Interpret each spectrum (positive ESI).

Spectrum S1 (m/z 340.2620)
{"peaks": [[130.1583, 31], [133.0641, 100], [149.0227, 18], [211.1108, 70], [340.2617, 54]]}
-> C23H34NO+; most likely C23H33NO as [M+H]+. No structure assigned. (p = 0.73). RT = 9.2 min.
Fragment ions: m/z 340.2617 C23H34NO+ precursor; m/z 211.1108 C15H15O+; m/z 133.0641 C9H9O+; m/z 130.1583 C8H20N+

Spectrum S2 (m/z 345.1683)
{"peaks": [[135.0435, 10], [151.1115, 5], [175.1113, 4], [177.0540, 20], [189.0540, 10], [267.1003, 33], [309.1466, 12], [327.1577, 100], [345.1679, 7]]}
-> The ion is C20H25O5+. (p = 1.00). RT = 8.6 min.
Fragment ions: m/z 345.1679 C20H25O5+ precursor; m/z 327.1577 C20H23O4+ (H2O lost); m/z 309.1466 C20H21O3+ (2 H2O lost); m/z 267.1003 C17H15O3+ (C3H10O2 lost); m/z 189.0540 C11H9O3+; m/z 177.0540 C10H9O3+; m/z 175.1113 C12H15O+; m/z 151.1115 C10H15O+; m/z 135.0435 C8H7O2+

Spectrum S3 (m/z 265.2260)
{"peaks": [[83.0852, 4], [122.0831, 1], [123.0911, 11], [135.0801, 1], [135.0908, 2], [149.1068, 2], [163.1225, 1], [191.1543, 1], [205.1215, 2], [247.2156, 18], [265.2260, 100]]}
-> C16H29N2O+; most likely C16H28N2O as [M+H]+. No structure assigned. (p = 0.76). RT = 9.1 min.
Fragment ions: m/z 265.2260 C16H29N2O+ precursor; m/z 247.2156 C16H27N2+ (H2O lost); m/z 191.1543 C12H19N2+ (C4H10O lost); m/z 163.1225 C10H15N2+; m/z 149.1068 C9H13N2+; m/z 135.0908 C8H11N2+; m/z 135.0801 C9H11O+; m/z 123.0911 C7H11N2+; m/z 83.0852 C6H11+

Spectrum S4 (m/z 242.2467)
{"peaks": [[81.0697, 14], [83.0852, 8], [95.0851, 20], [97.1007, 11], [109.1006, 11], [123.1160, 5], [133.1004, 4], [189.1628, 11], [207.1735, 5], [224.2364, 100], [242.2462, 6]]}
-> C15H32NO+; most likely C15H31NO as [M+H]+. No structure assigned. (p = 0.93). RT = 9.0 min.
Fragment ions: m/z 242.2462 C15H32NO+ precursor; m/z 224.2364 C15H30N+ (H2O lost); m/z 123.1160 C9H15+; m/z 109.1006 C8H13+; m/z 97.1007 C7H13+; m/z 95.0851 C7H11+; m/z 83.0852 C6H11+; m/z 81.0697 C6H9+
Chance of each structure for C15H31NO [M+H]+: CCCCCCCCCCC=CCC(O)CN (in silico): 0.13; other: 0.87

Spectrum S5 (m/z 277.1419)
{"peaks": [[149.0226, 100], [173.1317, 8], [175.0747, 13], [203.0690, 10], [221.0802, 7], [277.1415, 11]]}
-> The ion is C16H21O4+. (p = 1.00). RT = 9.2 min.
Fragment ions: m/z 277.1415 C16H21O4+ precursor; m/z 221.0802 C12H13O4+ (C4H8 lost); m/z 203.0690 C12H11O3+ (C4H10O lost); m/z 175.0747 C11H11O2+; m/z 173.1317 C13H17+; m/z 149.0226 C8H5O3+

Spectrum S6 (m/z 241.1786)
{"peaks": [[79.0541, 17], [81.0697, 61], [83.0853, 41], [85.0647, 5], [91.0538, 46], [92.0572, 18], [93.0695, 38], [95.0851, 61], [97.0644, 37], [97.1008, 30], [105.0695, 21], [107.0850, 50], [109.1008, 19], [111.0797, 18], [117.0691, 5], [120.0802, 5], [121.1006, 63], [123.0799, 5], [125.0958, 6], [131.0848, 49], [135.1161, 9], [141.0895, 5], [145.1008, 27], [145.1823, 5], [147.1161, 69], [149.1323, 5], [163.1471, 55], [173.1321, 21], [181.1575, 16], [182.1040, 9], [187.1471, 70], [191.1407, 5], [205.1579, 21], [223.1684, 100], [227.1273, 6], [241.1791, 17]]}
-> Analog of ilicic acid (C=C(C(=O)O)C1CCC2(C)CCCC(C)(O)C2C1); mass difference -12.0000, -C. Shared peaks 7, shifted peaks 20. Formula C14H24O3, [M+H]+. The formula is firmer than the structure. RT = 9.1 min.
Fragment ions: m/z 241.1791 C14H25O3+ precursor; m/z 223.1684 C14H23O2+ (H2O lost); m/z 205.1579 C14H21O+ (2 H2O lost); m/z 187.1471 C14H19+ (3 H2O lost); m/z 173.1321 C13H17+ (CH8O3 lost); m/z 163.1471 C12H19+ (C2H6O3 lost); m/z 147.1161 C11H15+ (C3H10O3 lost); m/z 145.1008 C11H13+ (C3H12O3 lost); m/z 135.1161 C10H15+; m/z 131.0848 C10H11+; m/z 125.0958 C8H13O+; m/z 123.0799 C8H11O+; m/z 121.1006 C9H13+; m/z 117.0691 C9H9+; m/z 111.0797 C7H11O+; m/z 109.1008 C8H13+; m/z 107.0850 C8H11+; m/z 105.0695 C8H9+; m/z 97.1008 C7H13+; m/z 97.0644 C6H9O+; m/z 95.0851 C7H11+; m/z 93.0695 C7H9+; m/z 91.0538 C7H7+; m/z 85.0647 C5H9O+; m/z 83.0853 C6H11+; m/z 81.0697 C6H9+; m/z 79.0541 C6H7+

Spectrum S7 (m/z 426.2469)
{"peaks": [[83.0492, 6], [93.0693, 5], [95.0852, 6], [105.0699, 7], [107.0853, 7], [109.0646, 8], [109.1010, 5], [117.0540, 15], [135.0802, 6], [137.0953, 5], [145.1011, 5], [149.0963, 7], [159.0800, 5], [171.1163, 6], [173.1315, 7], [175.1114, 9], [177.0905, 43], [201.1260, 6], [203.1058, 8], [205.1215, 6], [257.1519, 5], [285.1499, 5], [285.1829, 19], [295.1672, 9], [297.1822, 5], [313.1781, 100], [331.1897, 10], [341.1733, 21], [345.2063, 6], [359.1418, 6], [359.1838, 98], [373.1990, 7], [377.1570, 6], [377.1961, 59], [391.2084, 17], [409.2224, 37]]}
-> C22H36NO7+; most likely C22H32O7 as [M+NH4]+. No structure assigned. (p = 0.99). RT = 8.5 min.
Fragment ions: m/z 391.2084 C22H31O6+ (H2O + NH3 lost); m/z 373.1990 C22H29O5+ (2 H2O + NH3 lost); m/z 359.1838 C21H27O5+ (CH9NO2 lost); m/z 341.1733 C21H25O4+ (CH11NO3 lost); m/z 331.1897 C20H27O4+ (C2H9NO3 lost); m/z 313.1781 C20H25O3+; m/z 295.1672 C20H23O2+; m/z 285.1829 C19H25O2+; m/z 205.1215 C13H17O2+; m/z 203.1058 C13H15O2+; m/z 201.1260 C14H17O+; m/z 177.0905 C11H13O2+; m/z 175.1114 C12H15O+; m/z 173.1315 C13H17+; m/z 171.1163 C13H15+; m/z 159.0800 C11H11O+; m/z 149.0963 C10H13O+; m/z 145.1011 C11H13+; m/z 137.0953 C9H13O+; m/z 135.0802 C9H11O+; m/z 117.0540 C5H9O3+; m/z 109.1010 C8H13+; m/z 109.0646 C7H9O+; m/z 107.0853 C8H11+; m/z 105.0699 C8H9+; m/z 95.0852 C7H11+; m/z 93.0693 C7H9+; m/z 83.0492 C5H7O+

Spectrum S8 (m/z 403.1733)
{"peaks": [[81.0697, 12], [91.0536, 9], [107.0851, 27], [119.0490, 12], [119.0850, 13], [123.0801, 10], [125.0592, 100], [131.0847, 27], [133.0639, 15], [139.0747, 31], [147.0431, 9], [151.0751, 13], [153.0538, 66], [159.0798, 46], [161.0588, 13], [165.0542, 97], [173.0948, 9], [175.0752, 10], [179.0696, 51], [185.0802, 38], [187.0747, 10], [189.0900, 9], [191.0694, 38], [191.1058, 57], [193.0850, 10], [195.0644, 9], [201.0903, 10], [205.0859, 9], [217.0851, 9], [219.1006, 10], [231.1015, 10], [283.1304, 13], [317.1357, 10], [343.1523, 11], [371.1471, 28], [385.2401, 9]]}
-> Level 3: C22H26O7 | [M+H]+ | C=CCC12CC(OC)C(=O)C(OC)=C1OC(c1cc(OC)c3c(c1)OCO3)C2C or isomer. Class: Organoheterocyclic compounds / Benzodioxoles. RT = 9.1 min.
Fragment ions: m/z 371.1471 C21H23O6+ (CH4O lost); m/z 343.1523 C20H23O5+ (C2H4O2 lost); m/z 231.1015 C14H15O3+; m/z 219.1006 C13H15O3+; m/z 217.0851 C13H13O3+; m/z 205.0859 C12H13O3+; m/z 201.0903 C13H13O2+; m/z 195.0644 C10H11O4+; m/z 193.0850 C11H13O3+; m/z 191.1058 C12H15O2+; m/z 191.0694 C11H11O3+; m/z 189.0900 C12H13O2+; m/z 187.0747 C12H11O2+; m/z 185.0802 C9H13O4+; m/z 179.0696 C10H11O3+; m/z 175.0752 C11H11O2+; m/z 173.0948 C12H13O+; m/z 165.0542 C9H9O3+; m/z 161.0588 C10H9O2+; m/z 159.0798 C11H11O+; m/z 153.0538 C8H9O3+; m/z 151.0751 C9H11O2+; m/z 147.0431 C9H7O2+; m/z 139.0747 C8H11O2+; m/z 133.0639 C9H9O+; m/z 131.0847 C10H11+; m/z 125.0592 C7H9O2+; m/z 119.0490 C8H7O+; m/z 107.0851 C8H11+

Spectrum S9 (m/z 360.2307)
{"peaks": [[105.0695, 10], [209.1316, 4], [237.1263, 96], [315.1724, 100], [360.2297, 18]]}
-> The ion is C25H30NO+. Likely class: Benzene and substituted derivatives. (p = 1.00). RT = 9.0 min.
Fragment ions: m/z 360.2297 C25H30NO+ precursor; m/z 315.1724 C23H23O+ (C2H7N lost); m/z 237.1263 C17H17O+; m/z 209.1316 C16H17+; m/z 105.0695 C8H9+

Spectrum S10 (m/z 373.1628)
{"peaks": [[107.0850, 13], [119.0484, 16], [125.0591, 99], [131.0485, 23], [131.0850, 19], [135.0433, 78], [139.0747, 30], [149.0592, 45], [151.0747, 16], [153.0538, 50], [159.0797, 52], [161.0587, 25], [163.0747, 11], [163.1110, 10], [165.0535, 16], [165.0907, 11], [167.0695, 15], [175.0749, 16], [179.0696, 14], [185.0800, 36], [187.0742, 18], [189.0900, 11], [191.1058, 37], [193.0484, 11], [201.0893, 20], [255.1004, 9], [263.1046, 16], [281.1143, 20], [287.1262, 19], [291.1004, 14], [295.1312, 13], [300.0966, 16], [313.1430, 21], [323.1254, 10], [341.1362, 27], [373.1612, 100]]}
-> C21H25O6+; most likely C21H24O6 as [M+H]+. No structure assigned. Likely class: Benzodioxoles. (p = 0.86). RT = 9.1 min.
Fragment ions: m/z 373.1612 C21H25O6+ precursor; m/z 341.1362 C20H21O5+ (CH4O lost); m/z 323.1254 C20H19O4+ (CH6O2 lost); m/z 313.1430 C19H21O4+ (C2H4O2 lost); m/z 295.1312 C19H19O3+ (C2H6O3 lost); m/z 291.1004 C19H15O3+ (C2H10O3 lost); m/z 287.1262 C17H19O4+ (C4H6O2 lost); m/z 263.1046 C18H15O2+; m/z 255.1004 C16H15O3+; m/z 201.0893 C13H13O2+; m/z 193.0484 C10H9O4+; m/z 191.1058 C12H15O2+; m/z 189.0900 C12H13O2+; m/z 187.0742 C12H11O2+; m/z 185.0800 C9H13O4+; m/z 179.0696 C10H11O3+; m/z 175.0749 C11H11O2+; m/z 167.0695 C9H11O3+; m/z 165.0907 C10H13O2+; m/z 165.0535 C9H9O3+; m/z 163.1110 C11H15O+; m/z 163.0747 C10H11O2+; m/z 161.0587 C10H9O2+; m/z 159.0797 C11H11O+; m/z 153.0538 C8H9O3+; m/z 151.0747 C9H11O2+; m/z 149.0592 C9H9O2+; m/z 139.0747 C8H11O2+; m/z 135.0433 C8H7O2+; m/z 131.0850 C10H11+; m/z 131.0485 C9H7O+; m/z 125.0591 C7H9O2+; m/z 119.0484 C8H7O+; m/z 107.0850 C8H11+
Chance of each structure for C21H24O6 [M+H]+: armenin-B, C=CCC12CC(OC)C(=O)C(OC)=C1OC(c1ccc3c(c1)OCO3)C2C: 0.16; C=CCC12C=C(OC)C(=O)C(OC)(C(c3ccc4c(c3)OCO4)C1C)C2O: 0.03; other: 0.81

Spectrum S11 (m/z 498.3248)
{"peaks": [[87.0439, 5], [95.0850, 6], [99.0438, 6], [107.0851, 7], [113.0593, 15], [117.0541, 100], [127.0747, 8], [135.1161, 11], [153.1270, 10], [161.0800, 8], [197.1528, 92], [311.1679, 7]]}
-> C23H48NO10+; most likely C23H44O10 as [M+NH4]+. No structure assigned. Likely class: Carboxylic acids and derivatives. (p = 0.99). RT = 8.2 min.
Fragment ions: m/z 311.1679 C13H27O8+; m/z 197.1528 C12H21O2+; m/z 161.0800 C7H13O4+; m/z 153.1270 C10H17O+; m/z 135.1161 C10H15+; m/z 127.0747 C7H11O2+; m/z 117.0541 C5H9O3+; m/z 113.0593 C6H9O2+; m/z 107.0851 C8H11+; m/z 99.0438 C5H7O2+; m/z 95.0850 C7H11+; m/z 87.0439 C4H7O2+

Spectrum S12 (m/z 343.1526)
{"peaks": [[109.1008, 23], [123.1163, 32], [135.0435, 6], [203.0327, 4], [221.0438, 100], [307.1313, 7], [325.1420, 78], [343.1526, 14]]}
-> The ion is C20H23O5+. (p = 1.00). RT = 7.7 min.
Fragment ions: m/z 343.1526 C20H23O5+ precursor; m/z 325.1420 C20H21O4+ (H2O lost); m/z 307.1313 C20H19O3+ (2 H2O lost); m/z 221.0438 C11H9O5+; m/z 203.0327 C11H7O4+; m/z 135.0435 C8H7O2+; m/z 123.1163 C9H15+; m/z 109.1008 C8H13+

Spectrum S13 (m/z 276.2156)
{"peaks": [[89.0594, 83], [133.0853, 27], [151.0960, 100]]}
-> Tentative composition C14H30NO4+. (p = 0.83). RT = 8.1 min.
Fragment ions: m/z 151.0960 C6H15O4+

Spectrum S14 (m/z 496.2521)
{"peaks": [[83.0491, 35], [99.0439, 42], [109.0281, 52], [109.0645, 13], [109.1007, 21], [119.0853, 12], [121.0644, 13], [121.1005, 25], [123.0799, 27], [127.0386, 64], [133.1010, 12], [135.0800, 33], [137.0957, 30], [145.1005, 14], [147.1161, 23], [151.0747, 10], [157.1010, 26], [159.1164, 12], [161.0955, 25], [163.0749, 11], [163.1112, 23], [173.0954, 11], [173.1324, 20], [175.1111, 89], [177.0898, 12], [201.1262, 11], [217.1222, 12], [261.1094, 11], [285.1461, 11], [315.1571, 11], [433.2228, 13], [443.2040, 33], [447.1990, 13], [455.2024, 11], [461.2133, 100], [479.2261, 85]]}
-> C25H38NO9+; most likely C25H34O9 as [M+NH4]+. No structure assigned. (p = 0.99). RT = 8.3 min.
Fragment ions: m/z 479.2261 C25H35O9+ (NH3 lost); m/z 461.2133 C25H33O8+ (H2O + NH3 lost); m/z 447.1990 C24H31O8+ (CH7NO lost); m/z 443.2040 C25H31O7+ (2 H2O + NH3 lost); m/z 315.1571 C19H23O4+; m/z 217.1222 C14H17O2+; m/z 201.1262 C14H17O+; m/z 177.0898 C11H13O2+; m/z 175.1111 C12H15O+; m/z 173.1324 C13H17+; m/z 173.0954 C12H13O+; m/z 163.1112 C11H15O+; m/z 163.0749 C10H11O2+; m/z 161.0955 C11H13O+; m/z 159.1164 C12H15+; m/z 157.1010 C12H13+; m/z 151.0747 C9H11O2+; m/z 147.1161 C11H15+; m/z 145.1005 C11H13+; m/z 137.0957 C9H13O+; m/z 135.0800 C9H11O+; m/z 133.1010 C10H13+; m/z 127.0386 C6H7O3+; m/z 123.0799 C8H11O+; m/z 121.1005 C9H13+; m/z 121.0644 C8H9O+; m/z 119.0853 C9H11+; m/z 109.1007 C8H13+; m/z 109.0645 C7H9O+; m/z 109.0281 C6H5O2+; m/z 99.0439 C5H7O2+; m/z 83.0491 C5H7O+

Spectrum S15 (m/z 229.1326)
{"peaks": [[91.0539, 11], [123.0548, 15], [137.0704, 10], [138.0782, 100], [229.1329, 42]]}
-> C14H17N2O+; most likely C14H16N2O as [M+H]+. No structure assigned. (p = 0.99). RT = 8.4 min.
Fragment ions: m/z 229.1329 C14H17N2O+ precursor; m/z 138.0782 C7H10N2O+•; m/z 137.0704 C7H9N2O+ (C7H8 lost); m/z 123.0548 C6H7N2O+; m/z 91.0539 C7H7+
Chance of each structure for C14H16N2O [M+H]+: 1-N-benzyl-4-methoxybenzene-1,2-diamine, COc1ccc(NCc2ccccc2)c(N)c1: 0.28; 1-N-benzyl-2-methoxybenzene-1,4-diamine, COc1cc(N)ccc1NCc1ccccc1: 0.06; 4-N-benzyl-2-methoxybenzene-1,4-diamine, COc1cc(NCc2ccccc2)ccc1N: 0.05; 2-N-benzyl-4-methoxybenzene-1,2-diamine, COc1ccc(N)c(NCc2ccccc2)c1: 0.04; other: 0.57

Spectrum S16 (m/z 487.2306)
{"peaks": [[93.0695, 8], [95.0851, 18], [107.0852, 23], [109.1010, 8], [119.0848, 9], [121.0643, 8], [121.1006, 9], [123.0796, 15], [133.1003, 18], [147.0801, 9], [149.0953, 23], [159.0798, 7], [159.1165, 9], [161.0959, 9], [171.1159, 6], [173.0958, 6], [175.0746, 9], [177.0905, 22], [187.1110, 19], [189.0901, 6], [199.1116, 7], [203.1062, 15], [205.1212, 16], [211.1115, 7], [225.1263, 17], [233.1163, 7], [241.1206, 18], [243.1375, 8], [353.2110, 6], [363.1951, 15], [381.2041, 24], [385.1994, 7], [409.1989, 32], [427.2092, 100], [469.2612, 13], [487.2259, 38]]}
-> The ion is C27H35O8+. (p = 1.00). RT = 8.6 min.
Fragment ions: m/z 487.2259 C27H35O8+ precursor; m/z 427.2092 C25H31O6+ (C2H4O2 lost); m/z 409.1989 C25H29O5+ (C2H6O3 lost); m/z 385.1994 C23H29O5+; m/z 381.2041 C24H29O4+; m/z 363.1951 C24H27O3+; m/z 353.2110 C23H29O3+; m/z 243.1375 C16H19O2+; m/z 241.1206 C16H17O2+; m/z 233.1163 C14H17O3+; m/z 225.1263 C16H17O+; m/z 211.1115 C15H15O+; m/z 205.1212 C13H17O2+; m/z 203.1062 C13H15O2+; m/z 199.1116 C14H15O+; m/z 189.0901 C12H13O2+; m/z 187.1110 C13H15O+; m/z 177.0905 C11H13O2+; m/z 175.0746 C11H11O2+; m/z 173.0958 C12H13O+; m/z 171.1159 C13H15+; m/z 161.0959 C11H13O+; m/z 159.1165 C12H15+; m/z 159.0798 C11H11O+; m/z 149.0953 C10H13O+; m/z 147.0801 C10H11O+; m/z 133.1003 C10H13+; m/z 123.0796 C8H11O+; m/z 121.1006 C9H13+; m/z 121.0643 C8H9O+; m/z 119.0848 C9H11+; m/z 109.1010 C8H13+; m/z 107.0852 C8H11+; m/z 95.0851 C7H11+; m/z 93.0695 C7H9+

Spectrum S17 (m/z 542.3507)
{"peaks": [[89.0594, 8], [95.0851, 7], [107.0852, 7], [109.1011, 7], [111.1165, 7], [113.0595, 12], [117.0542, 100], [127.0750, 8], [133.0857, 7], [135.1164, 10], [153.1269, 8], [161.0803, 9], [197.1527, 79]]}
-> C25H52NO11+; most likely C25H48O11 as [M+NH4]+. No structure assigned. (p = 0.99). RT = 8.2 min.
Fragment ions: m/z 197.1527 C12H21O2+; m/z 161.0803 C7H13O4+; m/z 153.1269 C10H17O+; m/z 135.1164 C10H15+; m/z 133.0857 C6H13O3+; m/z 127.0750 C7H11O2+; m/z 117.0542 C5H9O3+; m/z 113.0595 C6H9O2+; m/z 111.1165 C8H15+; m/z 109.1011 C8H13+; m/z 107.0852 C8H11+; m/z 95.0851 C7H11+; m/z 89.0594 C4H9O2+

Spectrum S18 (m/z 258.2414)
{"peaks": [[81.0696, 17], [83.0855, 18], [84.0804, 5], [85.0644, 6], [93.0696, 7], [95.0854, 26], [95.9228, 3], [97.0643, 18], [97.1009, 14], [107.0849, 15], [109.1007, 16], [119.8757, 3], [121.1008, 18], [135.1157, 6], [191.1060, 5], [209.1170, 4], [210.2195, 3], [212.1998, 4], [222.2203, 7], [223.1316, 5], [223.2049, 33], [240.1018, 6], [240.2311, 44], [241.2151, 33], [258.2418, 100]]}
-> The ion is C15H32NO2+. (p = 0.98). RT = 8.0 min.
Fragment ions: m/z 258.2418 C15H32NO2+ precursor; m/z 241.2151 C15H29O2+ (NH3 lost); m/z 240.2311 C15H30NO+ (H2O lost); m/z 223.2049 C15H27O+ (H2O + NH3 lost); m/z 222.2203 C15H28N+ (2 H2O lost); m/z 212.1998 C13H26NO+ (C2H6O lost); m/z 135.1157 C10H15+; m/z 121.1008 C9H13+; m/z 109.1007 C8H13+; m/z 107.0849 C8H11+; m/z 97.1009 C7H13+; m/z 97.0643 C6H9O+; m/z 95.0854 C7H11+; m/z 93.0696 C7H9+; m/z 85.0644 C5H9O+; m/z 83.0855 C6H11+; m/z 81.0696 C6H9+

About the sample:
Source given for the study: environmental samples
Mass spectrometer: Q Exactive
Sample: setting: Amazon rain-forest soil; method: C18 reverse phase, positive mode, Q Exactive; extract: solid phase extraction (PPL), methanol; material: soil dissolved organic matter
Title: Soil DOM
Tags: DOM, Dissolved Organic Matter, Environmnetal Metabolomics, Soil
